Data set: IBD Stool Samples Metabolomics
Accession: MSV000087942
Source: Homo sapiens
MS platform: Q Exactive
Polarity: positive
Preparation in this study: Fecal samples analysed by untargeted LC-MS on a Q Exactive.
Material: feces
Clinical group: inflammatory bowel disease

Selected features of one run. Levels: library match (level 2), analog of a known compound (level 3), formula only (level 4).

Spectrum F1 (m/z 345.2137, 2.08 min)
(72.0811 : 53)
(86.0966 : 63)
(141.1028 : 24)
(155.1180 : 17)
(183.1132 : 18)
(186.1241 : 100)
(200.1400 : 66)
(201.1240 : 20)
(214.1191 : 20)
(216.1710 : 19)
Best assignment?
Ion C15H29N4O5+, likely [M+H]+ of C15H28N4O5; structure open. Confidence 0.99.
Peak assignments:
  216.1710 = C10H22N3O2+
  214.1191 = C9H16N3O3+
  201.1240 = C9H17N2O3+
  200.1400 = C9H18N3O2+
  186.1241 = C8H16N3O2+
  183.1132 = C9H15N2O2+
  155.1180 = C8H15N2O+
  141.1028 = C7H13N2O+
  86.0966 = C5H12N+
  72.0811 = C4H10N+

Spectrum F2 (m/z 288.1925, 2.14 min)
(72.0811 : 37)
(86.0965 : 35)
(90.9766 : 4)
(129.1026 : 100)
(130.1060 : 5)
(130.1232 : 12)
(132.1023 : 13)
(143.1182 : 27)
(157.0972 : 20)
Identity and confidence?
Ion C13H26N3O4+, likely [M+H]+ of C13H25N3O4; structure open. Class: Carboxylic acids and derivatives. Confidence 0.97.
Peak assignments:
  157.0972 = C7H13N2O2+
  143.1182 = C7H15N2O+
  132.1023 = C6H14NO2+
  130.1232 = C7H16NO+
  129.1026 = C6H13N2O+
  86.0965 = C5H12N+
  72.0811 = C4H10N+
Structure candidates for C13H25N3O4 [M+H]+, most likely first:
  Gly-Val-Leu, CC(C)CC(NC(=O)C(NC(=O)CN)C(C)C)C(=O)O, p=0.32
  Gly-Val-Ile, CCC(C)C(NC(=O)C(NC(=O)CN)C(C)C)C(=O)O, p=0.07
  other, p=0.61

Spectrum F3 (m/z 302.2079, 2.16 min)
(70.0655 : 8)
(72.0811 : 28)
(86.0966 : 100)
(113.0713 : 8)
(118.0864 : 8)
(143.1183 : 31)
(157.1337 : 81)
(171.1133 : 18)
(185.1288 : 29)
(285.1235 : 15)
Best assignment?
Ion C14H28N3O4+, likely [M+H]+ of C14H27N3O4; structure open. Confidence 0.99.
Peak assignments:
  185.1288 = C9H17N2O2+
  171.1133 = C8H15N2O2+
  157.1337 = C8H17N2O+
  143.1183 = C7H15N2O+
  118.0864 = C5H12NO2+
  113.0713 = C5H9N2O+
  86.0966 = C5H12N+
  72.0811 = C4H10N+
  70.0655 = C4H8N+

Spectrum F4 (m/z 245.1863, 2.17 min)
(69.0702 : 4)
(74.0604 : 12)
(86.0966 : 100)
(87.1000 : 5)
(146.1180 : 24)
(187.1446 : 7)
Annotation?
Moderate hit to H-Leu-Ile-OH, CCC(C)C(NC(=O)C(N)CC(C)C)C(=O)O; C12H24N2O3 as [M+H]+. The formula is firmer than the structure. Ambiguous: Leucylleucine (CC(C)CC(N)C(=O)NC(CC(C)C)C(=O)O) fits too. Compound class: Carboxylic acids and derivatives.
Peak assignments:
  146.1180 = C7H16NO2+ loss of C5H9NO
  86.0966 = C5H12N+
  74.0604 = C3H8NO+
  69.0702 = C5H9+

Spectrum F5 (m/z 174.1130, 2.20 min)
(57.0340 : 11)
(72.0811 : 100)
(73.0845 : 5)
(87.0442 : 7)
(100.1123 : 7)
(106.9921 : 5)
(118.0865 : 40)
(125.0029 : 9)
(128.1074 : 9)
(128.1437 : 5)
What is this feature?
Ion C8H16NO3+, likely [M+H]+ of C8H15NO3; structure open. Class: Carboxylic acids and derivatives. Confidence 0.98.
Peak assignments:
  128.1074 = C7H14NO+ loss of CH2O2
  118.0865 = C5H12NO2+ loss of C3H4O
  100.1123 = C6H14N+ loss of C2H2O3
  87.0442 = C4H7O2+ loss of C4H9NO
  72.0811 = C4H10N+
  57.0340 = C3H5O+
Structure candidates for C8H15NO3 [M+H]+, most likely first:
  3-methyl-2-(propanoylamino)butanoic acid, CCC(=O)NC(C(=O)O)C(C)C, p=0.31
  2-(propanoylamino)pentanoic acid, CCCC(NC(=O)CC)C(=O)O, p=0.08
  other, p=0.61

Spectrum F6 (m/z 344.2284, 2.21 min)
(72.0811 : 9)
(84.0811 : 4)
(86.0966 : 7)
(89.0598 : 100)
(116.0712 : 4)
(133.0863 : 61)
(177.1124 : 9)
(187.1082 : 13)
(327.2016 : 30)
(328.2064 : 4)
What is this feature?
heptaethylene glycol, OCCOCCOCCOCCOCCOCCOCCO; C14H30O8, [M+NH4]+. No standard was run. Class: Organooxygen compounds. Confidence 0.93.
Peak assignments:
  327.2016 = C14H31O8+ loss of NH3
  177.1124 = C8H17O4+
  133.0863 = C6H13O3+
  89.0598 = C4H9O2+
Structure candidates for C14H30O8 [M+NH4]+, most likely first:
  heptaethylene glycol, OCCOCCOCCOCCOCCOCCOCCO, p=0.93
  other, p=0.07

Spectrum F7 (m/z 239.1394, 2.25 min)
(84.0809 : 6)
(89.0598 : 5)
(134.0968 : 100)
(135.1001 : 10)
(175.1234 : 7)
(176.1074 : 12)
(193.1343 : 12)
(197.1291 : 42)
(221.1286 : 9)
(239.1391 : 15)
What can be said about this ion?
Ion C12H19N2O3+, likely [M+H]+ of C12H18N2O3; structure open. Class: Carboxylic acids and derivatives. Confidence 0.99.
Peak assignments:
  239.1391 = C12H19N2O3+ (precursor)
  221.1286 = C12H17N2O2+ loss of H2O
  197.1291 = C10H17N2O2+ loss of C2H2O
  193.1343 = C11H17N2O+ loss of CH2O2
  176.1074 = C11H14NO+ loss of CH5NO2
  175.1234 = C11H15N2+ loss of CH2O2 + H2O
  134.0968 = C9H12N+
  84.0809 = C5H10N+
Structure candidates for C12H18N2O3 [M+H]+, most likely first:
  CC(=O)NC(CCCCn1cccc1)C(=O)O (in silico), p=0.13
  CC(=O)c1cccn1CCCCC(N)C(=O)O (in silico), p=0.06
  other, p=0.81

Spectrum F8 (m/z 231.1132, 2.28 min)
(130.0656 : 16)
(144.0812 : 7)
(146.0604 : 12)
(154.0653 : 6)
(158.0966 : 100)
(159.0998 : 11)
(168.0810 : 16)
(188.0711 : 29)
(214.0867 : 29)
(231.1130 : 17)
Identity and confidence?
Neutral formula C13H14N2O2 ([M+H]+); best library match Tetrahydroharman-3-carboxylic acid, SMILES CC1NC(C(=O)O)Cc2c1[nH]c1ccccc21. Belongs to Alkaloids and derivatives / Harmala alkaloids.
Peak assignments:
  231.1130 = C13H15N2O2+ (precursor)
  214.0867 = C13H12NO2+ loss of NH3
  188.0711 = C11H10NO2+ loss of C2H5N
  168.0810 = C12H10N+ loss of CH5NO2
  158.0966 = C11H12N+ loss of C2H3NO2
  154.0653 = C11H8N+ loss of C2H7NO2
  146.0604 = C9H8NO+ loss of C4H7NO
  144.0812 = C10H10N+ loss of C3H5NO2
  130.0656 = C9H8N+ indolylmethyl (quinolinium)

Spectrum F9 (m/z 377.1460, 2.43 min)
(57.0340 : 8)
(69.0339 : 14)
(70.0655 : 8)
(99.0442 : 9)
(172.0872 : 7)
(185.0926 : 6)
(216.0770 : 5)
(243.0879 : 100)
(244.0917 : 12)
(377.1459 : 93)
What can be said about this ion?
[M+H]+, C17H20N4O6, Cc1cc2nc3c(=O)[nH]c(=O)nc-3n(CC(O)C(O)C(O)CO)c2cc1C, Riboflavin [level 2]. (Organoheterocyclic compounds > Pteridines and derivatives).
Peak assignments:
  377.1459 = C17H21N4O6+ (precursor)
  243.0879 = C12H11N4O2+
  216.0770 = C11H10N3O2+
  172.0872 = C10H10N3+
  99.0442 = C5H7O2+
  69.0339 = C4H5O+
  57.0340 = C3H5O+

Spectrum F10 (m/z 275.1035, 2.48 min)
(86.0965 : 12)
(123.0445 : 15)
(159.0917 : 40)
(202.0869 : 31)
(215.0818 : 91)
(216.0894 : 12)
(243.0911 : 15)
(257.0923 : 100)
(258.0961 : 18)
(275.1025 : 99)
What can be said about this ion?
Ion C14H15N2O4+, likely [M+H]+ of C14H14N2O4; structure open. Confidence 0.93.
Peak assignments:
  275.1025 = C14H15N2O4+ (precursor)
  257.0923 = C14H13N2O3+ loss of H2O
  216.0894 = C12H12N2O2+•
  215.0818 = C12H11N2O2+ loss of C2H4O2
  202.0869 = C12H12NO2+ loss of C2H3NO2
  159.0917 = C10H11N2+
  123.0445 = C7H7O2+
Structure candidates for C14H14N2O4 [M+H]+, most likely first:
  O=C(O)CC1NC(C(=O)O)Cc2c1[nH]c1ccccc21 (in silico), p=0.13
  CC1(C(=O)O)NC(C(=O)O)Cc2c1[nH]c1ccccc21, p=0.03
  other, p=0.84

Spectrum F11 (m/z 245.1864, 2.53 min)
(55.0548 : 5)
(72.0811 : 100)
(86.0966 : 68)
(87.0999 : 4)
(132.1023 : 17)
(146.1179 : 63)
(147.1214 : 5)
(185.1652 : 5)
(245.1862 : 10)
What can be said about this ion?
Ion C12H25N2O3+, likely [M+H]+ of C12H24N2O3; structure open. Class: Carboxylic acids and derivatives. Confidence 1.00.
Peak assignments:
  245.1862 = C12H25N2O3+ (precursor)
  185.1652 = C10H21N2O+ loss of C2H4O2
  146.1179 = C7H16NO2+ loss of C5H9NO
  132.1023 = C6H14NO2+
  86.0966 = C5H12N+
  72.0811 = C4H10N+
  55.0548 = C4H7+

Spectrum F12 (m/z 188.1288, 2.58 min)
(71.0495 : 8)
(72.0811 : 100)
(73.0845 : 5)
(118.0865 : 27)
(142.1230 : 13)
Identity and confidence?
Ion C9H18NO3+, likely [M+H]+ of C9H17NO3; structure open. Confidence 0.96.
Peak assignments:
  142.1230 = C8H16NO+ loss of CH2O2
  118.0865 = C5H12NO2+ loss of C4H6O
  72.0811 = C4H10N+
  71.0495 = C4H7O+
Structure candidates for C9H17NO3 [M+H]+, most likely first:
  2-(butanoylamino)pentanoic acid, CCCC(=O)NC(CCC)C(=O)O, p=0.06
  3-methyl-2-(2-methylpropanoylamino)butanoic acid, CC(C)C(=O)NC(C(=O)O)C(C)C, p=0.06
  Val-C4:0, CCCC(=O)NC(C(=O)O)C(C)C (in silico), p=0.04
  other, p=0.84

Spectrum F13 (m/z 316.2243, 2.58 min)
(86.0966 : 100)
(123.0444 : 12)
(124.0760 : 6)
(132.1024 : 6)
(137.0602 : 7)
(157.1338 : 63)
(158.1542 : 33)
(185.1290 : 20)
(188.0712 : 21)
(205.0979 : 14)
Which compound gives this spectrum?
Ion C15H30N3O4+, likely [M+H]+ of C15H29N3O4; structure open. Confidence 0.94.
Peak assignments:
  185.1290 = C9H17N2O2+
  158.1542 = C9H20NO+
  157.1338 = C8H17N2O+
  137.0602 = C8H9O2+
  132.1024 = C6H14NO2+
  124.0760 = C7H10NO+
  123.0444 = C7H7O2+
  86.0966 = C5H12N+
Structure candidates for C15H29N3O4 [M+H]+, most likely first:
  Ala-Ile-Ile, CCC(C)C(NC(=O)C(NC(=O)C(C)N)C(C)CC)C(=O)O, p=0.08
  Ala-Ile-Leu, CCC(C)C(NC(=O)C(C)N)C(=O)NC(CC(C)C)C(=O)O, p=0.06
  Ala-Leu-Ile, CCC(C)C(NC(=O)C(CC(C)C)NC(=O)C(C)N)C(=O)O, p=0.05
  Ala-Leu-Leu, CC(C)CC(NC(=O)C(CC(C)C)NC(=O)C(C)N)C(=O)O, p=0.03
  other, p=0.78

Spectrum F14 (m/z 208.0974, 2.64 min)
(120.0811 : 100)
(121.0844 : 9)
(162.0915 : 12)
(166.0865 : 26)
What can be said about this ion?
Neutral formula C11H13NO3 ([M+H]+); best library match N-acetylphenylalanine, SMILES C(Cc1ccccc1)(NC(C)=O)C(=O)O.
Peak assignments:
  166.0865 = C9H12NO2+ loss of C2H2O
  162.0915 = C10H12NO+ loss of CH2O2
  120.0811 = C8H10N+ phenylalanine immonium

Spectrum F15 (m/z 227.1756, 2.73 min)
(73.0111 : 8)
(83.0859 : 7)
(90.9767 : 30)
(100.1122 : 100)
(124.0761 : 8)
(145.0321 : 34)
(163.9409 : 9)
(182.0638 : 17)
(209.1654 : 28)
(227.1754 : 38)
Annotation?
The ion is C12H23N2O2+. Confidence 0.92.
Peak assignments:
  227.1754 = C12H23N2O2+ (precursor)
  209.1654 = C12H21N2O+ loss of H2O
  124.0761 = C7H10NO+
  100.1122 = C6H14N+
  83.0859 = C6H11+

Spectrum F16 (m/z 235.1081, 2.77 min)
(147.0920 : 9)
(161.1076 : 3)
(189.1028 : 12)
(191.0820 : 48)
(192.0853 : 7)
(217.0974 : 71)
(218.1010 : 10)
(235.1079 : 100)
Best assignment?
The ion is C12H15N2O3+. Confidence 1.00.
Peak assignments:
  235.1079 = C12H15N2O3+ (precursor)
  217.0974 = C12H13N2O2+ loss of H2O
  191.0820 = C10H11N2O2+ loss of C2H4O
  189.1028 = C11H13N2O+ loss of CH2O2
  161.1076 = C10H13N2+ loss of C2H2O3
  147.0920 = C9H11N2+ loss of C3H4O3

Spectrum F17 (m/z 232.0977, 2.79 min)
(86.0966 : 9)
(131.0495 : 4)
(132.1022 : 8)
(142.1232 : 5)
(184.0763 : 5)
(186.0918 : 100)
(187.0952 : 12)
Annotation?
The ion is C13H14NO3+. Confidence 0.99.
Peak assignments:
  186.0918 = C12H12NO+ loss of CH2O2
  184.0763 = C12H10NO+ loss of CH4O2
  131.0495 = C9H7O+
Structure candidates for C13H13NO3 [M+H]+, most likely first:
  O=C(O)C(Cc1ccccc1)N1CC=CC1=O (in silico), p=0.08
  2-(furan-2-ylamino)-3-phenylpropanoic acid, O=C(O)C(Cc1ccccc1)Nc1ccco1, p=0.04
  other, p=0.88

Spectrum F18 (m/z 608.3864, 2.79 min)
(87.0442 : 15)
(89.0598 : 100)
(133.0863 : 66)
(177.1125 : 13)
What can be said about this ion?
Level 3: C26H54O14 | [M+NH4]+ | HO-PEG13-OH or isomer | OCCOCCOCCOCCOCCOCCOCCOCCOCCOCCOCCOCCOCCO.
Peak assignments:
  177.1125 = C8H17O4+
  133.0863 = C6H13O3+
  89.0598 = C4H9O2+
  87.0442 = C4H7O2+

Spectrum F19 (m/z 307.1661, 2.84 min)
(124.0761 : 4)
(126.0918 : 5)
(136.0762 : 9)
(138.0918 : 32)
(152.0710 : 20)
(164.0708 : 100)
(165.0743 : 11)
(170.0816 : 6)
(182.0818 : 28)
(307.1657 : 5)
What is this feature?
The ion is C16H23N2O4+. Confidence 0.99.
Peak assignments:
  307.1657 = C16H23N2O4+ (precursor)
  182.0818 = C9H12NO3+
  170.0816 = C8H12NO3+
  164.0708 = C9H10NO2+
  152.0710 = C8H10NO2+
  138.0918 = C8H12NO+
  136.0762 = C8H10NO+
  126.0918 = C7H12NO+
  124.0761 = C7H10NO+

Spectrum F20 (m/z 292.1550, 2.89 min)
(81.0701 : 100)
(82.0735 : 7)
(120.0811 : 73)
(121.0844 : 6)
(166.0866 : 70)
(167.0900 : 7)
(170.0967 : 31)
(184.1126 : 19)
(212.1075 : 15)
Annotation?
Ion C16H22NO4+, likely [M+H]+ of C16H21NO4; structure open. Class: Carboxylic acids and derivatives. Confidence 0.99.
Peak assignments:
  212.1075 = C14H14NO+ loss of C2H8O3
  184.1126 = C13H14N+
  170.0967 = C12H12N+
  166.0866 = C9H12NO2+
  120.0811 = C8H10N+
  81.0701 = C6H9+
Structure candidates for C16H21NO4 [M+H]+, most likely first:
  O=C(NC(Cc1ccccc1)C(=O)O)C1CCC(O)CC1 (in silico), p=0.20
  other, p=0.80

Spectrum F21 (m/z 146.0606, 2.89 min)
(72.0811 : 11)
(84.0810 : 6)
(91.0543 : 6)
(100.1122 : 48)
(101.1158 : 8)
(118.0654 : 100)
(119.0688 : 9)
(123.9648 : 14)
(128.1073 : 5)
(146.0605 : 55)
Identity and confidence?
The ion is C9H8NO+. Class: Indoles and derivatives. Confidence 1.00.
Peak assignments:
  146.0605 = C9H8NO+ (precursor)
  118.0654 = C8H8N+ loss of CO
  91.0543 = C7H7+ loss of C2HNO

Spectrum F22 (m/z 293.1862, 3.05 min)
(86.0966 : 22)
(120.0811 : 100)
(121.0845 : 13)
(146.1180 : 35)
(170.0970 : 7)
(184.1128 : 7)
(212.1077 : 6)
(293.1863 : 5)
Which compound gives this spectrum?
Ion C16H25N2O3+, likely [M+H]+ of C16H24N2O3; structure open. Class: Carboxylic acids and derivatives. Confidence 0.96.
Peak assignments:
  293.1863 = C16H25N2O3+ (precursor)
  212.1077 = C14H14NO+ loss of C2H11NO2
  184.1128 = C13H14N+
  146.1180 = C7H16NO2+
  120.0811 = C8H10N+
  86.0966 = C5H12N+
Structure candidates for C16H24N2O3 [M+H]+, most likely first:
  COC(=O)C(CC(C)C)NC(=O)C(N)Cc1ccccc1, p=0.46
  COC(=O)C(Cc1ccccc1)NC(=O)C(N)CC(C)C, p=0.07
  CCC(C)C(NC(=O)C(N)Cc1ccccc1)C(=O)OC (in silico), p=0.03
  other, p=0.44

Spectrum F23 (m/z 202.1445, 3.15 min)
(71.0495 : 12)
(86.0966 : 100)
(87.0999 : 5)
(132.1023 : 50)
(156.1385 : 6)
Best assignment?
Ion C10H20NO3+, likely [M+H]+ of C10H19NO3; structure open. Class: Carboxylic acids and derivatives. Confidence 1.00.
Peak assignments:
  156.1385 = C9H18NO+ loss of CH2O2
  132.1023 = C6H14NO2+ loss of C4H6O
  86.0966 = C5H12N+
  71.0495 = C4H7O+

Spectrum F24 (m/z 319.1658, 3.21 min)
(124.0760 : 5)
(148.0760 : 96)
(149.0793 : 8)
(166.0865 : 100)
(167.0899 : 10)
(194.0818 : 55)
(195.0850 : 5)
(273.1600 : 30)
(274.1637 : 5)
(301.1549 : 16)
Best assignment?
Ion C17H23N2O4+, likely [M+H]+ of C17H22N2O4; structure open. Confidence 0.96.
Peak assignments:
  301.1549 = C17H21N2O3+ loss of H2O
  273.1600 = C16H21N2O2+ loss of CH2O2
  194.0818 = C10H12NO3+
  166.0865 = C9H12NO2+
  148.0760 = C9H10NO+
  124.0760 = C7H10NO+

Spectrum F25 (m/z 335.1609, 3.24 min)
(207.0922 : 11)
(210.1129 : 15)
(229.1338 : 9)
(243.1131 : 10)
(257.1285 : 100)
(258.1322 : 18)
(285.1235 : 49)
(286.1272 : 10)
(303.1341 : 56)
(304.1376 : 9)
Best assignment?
Ion C17H23N2O5+, likely [M+H]+ of C17H22N2O5; structure open. Confidence 0.99.
Peak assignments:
  303.1341 = C16H19N2O4+ loss of CH4O
  285.1235 = C16H17N2O3+ loss of CH6O2
  257.1285 = C15H17N2O2+ loss of C2H6O3
  243.1131 = C14H15N2O2+ loss of C3H8O3
  229.1338 = C14H17N2O+
  210.1129 = C11H16NO3+
  207.0922 = C14H11N2+

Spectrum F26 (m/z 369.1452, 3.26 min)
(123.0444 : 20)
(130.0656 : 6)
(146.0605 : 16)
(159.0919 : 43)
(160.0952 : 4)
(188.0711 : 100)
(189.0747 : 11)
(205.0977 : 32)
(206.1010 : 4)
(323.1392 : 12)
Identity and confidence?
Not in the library, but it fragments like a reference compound (O=C(CCc1ccccc1)NC(Cc1c[nH]c2ccccc12)C(=O)O) offset by +31.9898 = +O2. So [M+H]+ of C20H20N2O5. Probably two more oxygens; the site is not known. The scaffold is a hypothesis.
Peak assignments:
  323.1392 = C19H19N2O3+ loss of CH2O2
  205.0977 = C11H13N2O2+
  188.0711 = C11H10NO2+
  159.0919 = C10H11N2+
  146.0605 = C9H8NO+
  130.0656 = C9H8N+
  123.0444 = C7H7O2+

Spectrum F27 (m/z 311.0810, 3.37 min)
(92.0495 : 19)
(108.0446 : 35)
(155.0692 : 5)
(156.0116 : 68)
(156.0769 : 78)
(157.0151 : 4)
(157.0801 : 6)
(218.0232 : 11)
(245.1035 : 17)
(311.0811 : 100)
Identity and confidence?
Neutral formula C12H14N4O4S ([M+H]+); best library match Sulfadimethoxine, SMILES O(C)c1nc(NS(=O)(=O)c2ccc(N)cc2)cc(OC)n1. The isomer Sulfadoxine (COc1ncnc(NS(=O)(=O)c2ccc(N)cc2)c1OC) fits about as well. Class: Benzenoids > Benzene and substituted derivatives.
Peak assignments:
  311.0811 = C12H15N4O4S+ (precursor)
  245.1035 = C12H13N4O2+ loss of H2O2S
  218.0232 = C6H8N3O4S+ loss of C6H7N
  156.0769 = C6H10N3O2+
  156.0116 = C6H6NO2S+
  108.0446 = C6H6NO+
  92.0495 = C6H6N+

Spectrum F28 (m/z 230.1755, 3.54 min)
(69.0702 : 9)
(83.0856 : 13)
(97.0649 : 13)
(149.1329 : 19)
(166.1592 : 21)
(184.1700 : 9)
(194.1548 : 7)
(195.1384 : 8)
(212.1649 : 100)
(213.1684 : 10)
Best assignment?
Ion C12H24NO3+, likely [M+H]+ of C12H23NO3; structure open. Class: Fatty Acyls. Confidence 0.96.
Peak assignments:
  212.1649 = C12H22NO2+ loss of H2O
  195.1384 = C12H19O2+ loss of H2O + NH3
  194.1548 = C12H20NO+ loss of 2 H2O
  184.1700 = C11H22NO+ loss of CH2O2
  166.1592 = C11H20N+ loss of CH2O2 + H2O
  149.1329 = C11H17+ loss of CH7NO3
  97.0649 = C6H9O+
  83.0856 = C6H11+
  69.0702 = C5H9+
Structure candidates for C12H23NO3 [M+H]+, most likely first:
  12-amino-12-oxododecanoic acid, NC(=O)CCCCCCCCCCC(=O)O (in silico), p=0.21
  other, p=0.79

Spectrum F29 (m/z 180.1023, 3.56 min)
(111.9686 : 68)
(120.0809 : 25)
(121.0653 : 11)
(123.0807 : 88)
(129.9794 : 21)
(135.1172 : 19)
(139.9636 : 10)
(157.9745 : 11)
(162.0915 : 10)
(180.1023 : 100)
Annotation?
The ion is C10H14NO2+. Confidence 1.00.
Peak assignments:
  180.1023 = C10H14NO2+ (precursor)
  162.0915 = C10H12NO+ loss of H2O
  123.0807 = C8H11O+ loss of C2H3NO
  121.0653 = C8H9O+ loss of C2H5NO
  120.0809 = C8H10N+ loss of C2H4O2

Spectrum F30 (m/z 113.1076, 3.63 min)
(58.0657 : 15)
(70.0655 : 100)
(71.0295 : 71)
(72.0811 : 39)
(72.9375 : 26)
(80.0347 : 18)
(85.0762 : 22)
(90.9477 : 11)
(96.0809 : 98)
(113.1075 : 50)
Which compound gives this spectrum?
The ion is C6H13N2+. Confidence 1.00.
Peak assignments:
  113.1075 = C6H13N2+ (precursor)
  96.0809 = C6H10N+ loss of NH3
  85.0762 = C4H9N2+ loss of C2H4
  72.0811 = C4H10N+ loss of C2H3N
  70.0655 = C4H8N+ loss of C2H5N
  58.0657 = C3H8N+ loss of C3H5N
